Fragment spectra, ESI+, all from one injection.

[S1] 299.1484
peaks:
  83.0494: 25  # C5H7O+
  85.0286: 20  # C4H5O2+
  87.0442: 9  # C4H7O2+
  99.0441: 7  # C5H7O2+
  103.0391: 8  # C4H7O3+
  107.0856: 48  # C8H11+
  111.0442: 24  # C6H7O2+
  119.0856: 6  # C9H11+
  129.0547: 42  # C6H9O3+
  135.0805: 100  # C9H11O+
  147.0653: 24  # C6H11O4+
  165.0759: 16  # C6H13O5+
Call: Ion C15H23O6+, likely [M+H]+ of C15H22O6; structure open. Confidence 0.98. Eluted at 274 s.
Chance of each structure for C15H22O6 [M+H]+: Cc1ccc(C2OCC(O)C(C(O)C(O)CO)O2)cc1C: 0.11; Cc1ccc(C2OC(CO)C(O)C(C(O)CO)O2)cc1C: 0.08; Cc1ccc(C2OCC(O)C(C(O)C(O)CO)O2)c(C)c1: 0.06; other: 0.75

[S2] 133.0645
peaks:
  79.0545: 16  # C6H7+ (C3H2O lost)
  103.0544: 6  # C8H7+ (CH2O lost)
  105.0701: 49  # C8H9+ (CO lost)
  123.0806: 21
  133.0650: 100  # precursor
Call: The ion is C9H9O+. Class: Benzene and substituted derivatives. Confidence 1.00. Eluted at 276 s.

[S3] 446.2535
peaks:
  107.0857: 9  # C8H11+
  119.0857: 100  # C9H11+
  133.0649: 26  # C9H9O+
  135.0806: 30  # C9H11O+
  281.1383: 6  # C15H21O5+
Call: Ion C25H36NO6+, likely [M+NH4]+ of C25H32O6; structure open. Confidence 0.90. Eluted at 277 s.
Chance of each structure for C25H32O6 [M+NH4]+: Cc1ccc(C2OC(C(O)CO)C3OC(c4ccc(C)c(C)c4)OC(C)C3O2)cc1C: 0.13; Cc1ccc(C2OC3COC(c4ccc(C(C)C)cc4)OC3C(C(O)CO)O2)cc1C: 0.09; Cc1ccc(C2OCC3OC(c4ccc(C(C)C)cc4)OC(C(O)CO)C3O2)cc1C: 0.05; other: 0.73

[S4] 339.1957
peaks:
  119.0856: 11  # C9H11+
  133.0649: 100  # C9H9O+
  145.1013: 26  # C11H13+
  156.0937: 11  # C12H12+•
  171.1170: 52  # C13H15+
  189.1275: 9  # C13H17O+
Call: The ion is C22H27O3+. Class: Benzene and substituted derivatives. Confidence 1.00. Eluted at 278 s.

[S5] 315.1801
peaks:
  121.1011: 5  # C9H13+
  135.1170: 11  # C10H15+
  149.0601: 10  # C9H9O2+
  163.1120: 23  # C11H15O+
  191.1069: 22
  195.1385: 7  # C12H19O2+
  205.1227: 10  # C13H17O2+
  219.1019: 11  # C13H15O3+ (C3H12O3 lost)
  223.1333: 100  # C13H19O3+ (C3H8O3 lost)
  251.1281: 17  # C14H19O4+ (C2H8O2 lost)
  283.1539: 15  # C15H23O5+ (CH4O lost)
  315.1832: 4  # precursor
Call: Ion C16H27O6+, likely [M+H]+ of C16H26O6; structure open. Confidence 0.97. Eluted at 286 s.

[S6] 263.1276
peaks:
  95.0493: 5  # C6H7O+
  107.0858: 4  # C8H11+
  113.0599: 15  # C6H9O2+
  133.0650: 100  # C9H9O+
  151.0753: 6  # C9H11O2+
  263.1286: 12  # precursor
Call: The ion is C15H19O4+. Class: Benzene and substituted derivatives. Confidence 1.00. Eluted at 287 s.

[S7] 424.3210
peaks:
  100.1122: 34  # C6H14N+
  163.1119: 100  # C11H15O+
  262.2167: 36  # C17H28NO+
  344.1682: 5
  424.3212: 34  # precursor
Call: Ion C28H42NO2+, likely [M+H]+ of C28H41NO2; structure open. Class: Benzene and substituted derivatives. Confidence 0.98. Eluted at 288 s.
Chance of each structure for C28H41NO2 [M+H]+: CC(C)(C)c1ccc(O)c(CN(Cc2cc(C(C)(C)C)ccc2O)C2CCCCC2)c1: 0.49; Cc1cc(CN(Cc2cc(C)cc(C(C)C)c2O)C2CCCCC2)c(O)c(C(C)C)c1 (in silico): 0.05; other: 0.46

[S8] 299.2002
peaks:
  197.0966: 10  # C14H13O+
  215.1071: 100  # C14H15O2+ (C6H12 lost)
  257.1538: 52  # C17H21O2+ (C3H6 lost)
  282.2788: 5
Call: Tentative composition C20H27O2+. Confidence 0.81. Eluted at 292 s.

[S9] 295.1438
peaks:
  80.9481: 6
  90.9768: 8
  105.0336: 7  # C7H5O+
  107.0856: 5
  109.1014: 7
  133.0650: 5
  149.1327: 11
  231.2105: 4
  232.0760: 100  # C16H10NO+ (C2H9NO lost)
  250.0866: 79  # C16H12NO2+ (C2H7N lost)
  259.2054: 5
  277.2161: 19
  278.1176: 39  # C18H16NO2+ (NH3 lost)
Call: C18H15NO2, [M+NH4]+: Ethyl 2-cyano-3,3-diphenylacrylate or an isomer (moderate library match). CCOC(=O)C(C#N)=C(c1ccccc1)c1ccccc1. Eluted at 294 s.

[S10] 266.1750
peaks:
  148.0758: 11  # C9H10NO+
  151.0629: 27  # C8H9NO2+•
  166.0865: 25  # C9H12NO2+
  266.1751: 100  # precursor
Call: Ion C15H24NO3+, likely [M+H]+ of C15H23NO3; structure open. Class: Benzene and substituted derivatives. Confidence 1.00. Eluted at 300 s.
Chance of each structure for C15H23NO3 [M+H]+: 2-butoxyethyl 4-(dimethylamino)benzoate, CCCCOCCOC(=O)c1ccc(N(C)C)cc1: 0.46; 6-hydroxyhexyl 4-(dimethylamino)benzoate, CN(C)c1ccc(C(=O)OCCCCCCO)cc1: 0.23; other: 0.31

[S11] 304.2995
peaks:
  85.0650: 2
  90.9766: 2
  91.0543: 35  # C7H7+
  113.0598: 21
  212.2375: 25  # C14H30N+ (C7H8 lost)
  251.1796: 1
  304.2998: 100  # precursor
Call: [M]+ of C21H38N: Benzododecinium, CCCCCCCCCCCC[N+](C)(C)Cc1ccccc1, or an isomer much like it. Class: Benzene and substituted derivatives. Confidence 0.96. Eluted at 301 s.
Chance of each structure for C21H38N [M]+: Benzododecinium, CCCCCCCCCCCC[N+](C)(C)Cc1ccccc1: 0.96; other: 0.04

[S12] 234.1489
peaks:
  129.9084: 5
  164.0712: 8  # C9H10NO2+ (C5H10 lost)
  174.1280: 50  # C12H16N+ (C2H4O2 lost)
  192.1023: 13  # C11H14NO2+ (C3H6 lost)
  234.1490: 100  # precursor
Call: The ion is C14H20NO2+. Confidence 1.00. Eluted at 303 s.

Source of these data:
Species: Homo sapiens
Mass spectrometer: Q Exactive
Extract: methanol-water (1:1)
Material: tooth powder
Clinical group: no disease reported
Method: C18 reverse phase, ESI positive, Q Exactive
Title: phase2 1000 teeth
MassIVE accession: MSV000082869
